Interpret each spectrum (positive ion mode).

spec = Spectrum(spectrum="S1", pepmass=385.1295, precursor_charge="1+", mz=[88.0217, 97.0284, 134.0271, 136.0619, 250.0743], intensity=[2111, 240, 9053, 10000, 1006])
Level 2: S-adenosylhomocysteine | C14H20N6O5S | [M+H]+ | c12ncnc(N)c1ncn2C1OC(CSCCC(N)C(=O)O)C(O)C1O. Observed at 51 s.
Peak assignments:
- 250.0743 = C9H16NO5S+ (piece *C1OC(CSCCC(N)C(=O)O)C(O)C1O)
- 136.0619 = C5H6N5+ protonated adenine
- 134.0271 = C4H8NO2S+ (piece *SCCC(N)C(=O)O)
- 97.0284 = C5H5O2+
- 88.0217 = C3H6NS+

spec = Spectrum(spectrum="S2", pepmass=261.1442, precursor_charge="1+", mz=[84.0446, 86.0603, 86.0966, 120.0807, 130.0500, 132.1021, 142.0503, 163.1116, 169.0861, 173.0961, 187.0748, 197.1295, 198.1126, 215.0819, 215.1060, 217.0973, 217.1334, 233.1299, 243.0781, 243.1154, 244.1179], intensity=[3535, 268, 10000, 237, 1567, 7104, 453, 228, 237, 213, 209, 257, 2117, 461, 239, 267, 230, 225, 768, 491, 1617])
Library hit: gamma-Glutamylleucine; C11H20N2O5; [M+H]+; CC(C)CC(NC(=O)CCC(N)C(=O)O)C(=O)O. Regioisomers cannot be ruled out by MS2. Observed at 156 s.
Peak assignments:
- 244.1179 = C11H18NO5+ loss of NH3
- 198.1126 = C10H16NO3+ loss of CH5NO2
- 169.0861 = C9H13O3+ loss of C2H8N2O2
- 142.0503 = C6H8NO3+
- 132.1021 = C6H14NO2+
- 130.0500 = C5H8NO3+
- 86.0966 = C5H12N+
- 86.0603 = C4H8NO+
- 84.0446 = C4H6NO+

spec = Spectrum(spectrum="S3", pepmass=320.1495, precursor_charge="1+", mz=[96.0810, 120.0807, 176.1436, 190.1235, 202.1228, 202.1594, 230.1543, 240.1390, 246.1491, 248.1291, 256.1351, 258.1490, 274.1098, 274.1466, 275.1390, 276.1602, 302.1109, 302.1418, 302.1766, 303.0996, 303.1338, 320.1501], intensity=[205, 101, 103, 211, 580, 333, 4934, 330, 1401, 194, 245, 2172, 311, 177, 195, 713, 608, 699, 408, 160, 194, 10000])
Not annotated. Observed at 166 s.

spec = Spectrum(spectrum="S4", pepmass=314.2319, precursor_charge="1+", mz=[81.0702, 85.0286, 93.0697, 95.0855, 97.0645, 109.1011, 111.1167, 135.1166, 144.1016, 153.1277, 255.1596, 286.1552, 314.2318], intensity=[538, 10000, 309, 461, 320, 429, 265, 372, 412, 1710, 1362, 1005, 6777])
Level 3: CAR 10:1 | C17H31NO4 | [M+H]+. Observed at 417 s.
Peak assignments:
- 314.2318 = precursor
- 255.1596 = C14H23O4+ loss of C3H9N
- 153.1277 = C10H17O+
- 144.1016 = C7H14NO2+
- 109.1011 = C8H13+
- 95.0855 = C7H11+
- 85.0286 = C4H5O2+
- 81.0702 = C6H9+

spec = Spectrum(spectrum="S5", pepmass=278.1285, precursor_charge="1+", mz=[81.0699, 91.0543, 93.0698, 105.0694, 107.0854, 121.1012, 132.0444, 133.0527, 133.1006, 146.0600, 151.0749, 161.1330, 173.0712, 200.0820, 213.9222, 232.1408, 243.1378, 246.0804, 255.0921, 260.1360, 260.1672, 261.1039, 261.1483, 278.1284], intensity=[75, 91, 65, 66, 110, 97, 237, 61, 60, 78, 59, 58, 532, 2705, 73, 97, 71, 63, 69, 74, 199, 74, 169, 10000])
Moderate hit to Coelenteramine, Nc1ncc(-c2ccc(O)cc2)nc1Cc1ccccc1; C17H15N3O as [M+H]+. The formula is firmer than the structure. Observed at 442 s.
Peak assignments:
- 278.1284 = precursor
- 200.0820 = C11H10N3O+ loss of C6H6
- 173.0712 = C10H9N2O+
- 146.0600 = C9H8NO+
- 132.0444 = C8H6NO+

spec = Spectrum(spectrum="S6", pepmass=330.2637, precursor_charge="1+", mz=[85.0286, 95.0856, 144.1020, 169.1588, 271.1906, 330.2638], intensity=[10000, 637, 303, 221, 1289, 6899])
[M+H]+ of CAR 11:0, C18H35NO4 (rule-based lipid annotation). Observed at 506 s.
Peak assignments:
- 330.2638 = precursor
- 271.1906 = C15H27O4+ loss of C3H9N
- 95.0856 = C7H11+
- 85.0286 = C4H5O2+

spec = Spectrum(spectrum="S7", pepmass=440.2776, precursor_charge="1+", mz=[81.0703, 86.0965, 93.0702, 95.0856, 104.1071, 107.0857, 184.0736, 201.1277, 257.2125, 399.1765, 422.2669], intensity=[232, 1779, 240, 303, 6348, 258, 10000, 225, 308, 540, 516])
LPC 12:0, C20H42NO7P, [M+H]+; lysophosphatidylcholine by its class-specific fragments. Observed at 528 s.
Peak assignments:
- 422.2669 = C20H41NO6P+ loss of H2O
- 184.0736 = C5H15NO4P+
- 104.1071 = C5H14NO+
- 86.0965 = C5H12N+

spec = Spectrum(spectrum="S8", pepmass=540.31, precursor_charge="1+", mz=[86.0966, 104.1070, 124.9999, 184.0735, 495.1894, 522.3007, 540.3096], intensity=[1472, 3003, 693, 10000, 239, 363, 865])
Lipid: LPC 20:6 (C28H46NO7P, [M+H]+). Observed at 585 s.
Peak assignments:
- 540.3096 = precursor
- 184.0735 = C5H15NO4P+
- 124.9999 = C2H6O4P+
- 104.1070 = C5H14NO+
- 86.0966 = C5H12N+

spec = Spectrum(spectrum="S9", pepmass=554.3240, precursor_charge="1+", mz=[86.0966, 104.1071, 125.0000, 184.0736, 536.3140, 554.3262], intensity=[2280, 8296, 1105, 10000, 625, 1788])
Lipid: LPC 21:6 (C29H48NO7P, [M+H]+). Observed at 590 s.
Peak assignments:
- 554.3262 = precursor
- 536.3140 = C29H47NO6P+ loss of H2O
- 184.0736 = C5H15NO4P+
- 125.0000 = C2H6O4P+
- 104.1071 = C5H14NO+
- 86.0966 = C5H12N+

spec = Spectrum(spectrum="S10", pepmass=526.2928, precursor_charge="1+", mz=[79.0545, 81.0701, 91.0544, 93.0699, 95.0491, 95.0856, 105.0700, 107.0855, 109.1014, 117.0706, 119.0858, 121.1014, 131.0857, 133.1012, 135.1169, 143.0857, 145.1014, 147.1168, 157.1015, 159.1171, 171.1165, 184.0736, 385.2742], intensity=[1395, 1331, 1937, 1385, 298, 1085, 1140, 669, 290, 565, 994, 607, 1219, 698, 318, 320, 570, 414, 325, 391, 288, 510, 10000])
Precursor ion composition C27H45NO7P+; no structure assigned. Observed at 596 s.
Peak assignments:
- 385.2742 = C25H37O3+
- 184.0736 = C5H15NO4P+
- 147.1168 = C11H15+
- 133.1012 = C10H13+
- 131.0857 = C10H11+
- 121.1014 = C9H13+
- 119.0858 = C9H11+
- 117.0706 = C9H9+
- 107.0855 = C8H11+
- 105.0700 = C8H9+
- 95.0856 = C7H11+
- 93.0699 = C7H9+
- 91.0544 = C7H7+
- 81.0701 = C6H9+
- 79.0545 = C6H7+

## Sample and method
Source given for the study: environmental samples
Instrument: Q Exactive
Sample metadata: extract: PPL solid-phase extraction, methanol elution; material: seawater dissolved organic matter; method: C18 reverse phase, positive ESI, Q Exactive
Study: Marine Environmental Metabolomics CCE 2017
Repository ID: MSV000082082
